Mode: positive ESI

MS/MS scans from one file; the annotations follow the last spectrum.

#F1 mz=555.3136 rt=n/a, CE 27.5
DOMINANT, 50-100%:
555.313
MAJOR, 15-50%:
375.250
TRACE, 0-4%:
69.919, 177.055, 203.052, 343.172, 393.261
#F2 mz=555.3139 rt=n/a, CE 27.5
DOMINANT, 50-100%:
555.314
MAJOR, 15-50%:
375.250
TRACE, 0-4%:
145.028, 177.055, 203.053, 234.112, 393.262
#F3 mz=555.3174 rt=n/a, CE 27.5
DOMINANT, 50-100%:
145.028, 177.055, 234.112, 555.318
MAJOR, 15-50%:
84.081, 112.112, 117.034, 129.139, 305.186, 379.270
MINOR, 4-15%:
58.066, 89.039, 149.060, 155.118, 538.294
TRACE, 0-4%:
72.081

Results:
F1 (555.3136): Ion C27H48NaO10+, likely [M+Na]+ of C27H48O10; structure open.
Peaks: m/z 555.313 precursor | m/z 393.261 C21H38NaO5+ (C6H10O5 lost) | m/z 375.250 C21H36NaO4+ (C6H12O6 lost) | m/z 343.172 C15H28NaO7+ | m/z 203.052 C6H12NaO6+
F2 (555.3139): Ion C27H48NaO10+, likely [M+Na]+ of C27H48O10; structure open.
Peaks: m/z 555.314 precursor | m/z 393.262 C21H38NaO5+ (C6H10O5 lost) | m/z 375.250 C21H36NaO4+ (C6H12O6 lost) | m/z 203.053 C6H12NaO6+ | m/z 177.055 C10H9O3+ | m/z 145.028 C9H5O2+
F3 (555.3174): Ion C30H43N4O6+, likely [M+H]+ of C30H42N4O6; structure open.
Peaks: m/z 555.318 precursor | m/z 379.270 C20H35N4O3+ (C10H8O3 lost) | m/z 305.186 C17H25N2O3+ | m/z 234.112 C13H16NO3+ | m/z 177.055 C10H9O3+ | m/z 155.118 C8H15N2O+ | m/z 149.060 C9H9O2+ | m/z 145.028 C9H5O2+ | m/z 129.139 C7H17N2+ | m/z 117.034 C8H5O+ | m/z 112.112 C7H14N+ | m/z 89.039 C7H5+ | m/z 84.081 C5H10N+ | m/z 58.066 C3H8N+
Possible structures for C30H42N4O6 [M+H]+ (probability): COc1cc(C=CC(=O)N(CCCN)CCCCN(CCCN)C(=O)C=Cc2ccc(O)c(OC)c2)ccc1O 0.18 | COc1cc(C=CC(=O)NCCCNCCCCNCCCNC(=O)C=Cc2ccc(O)c(OC)c2)ccc1O 0.07 | COc1cc(C=CC(=O)NCCCNCCCCN(CCCN)C(=O)C=Cc2ccc(O)c(OC)c2)ccc1O (in silico) 0.04 | none of these 0.71
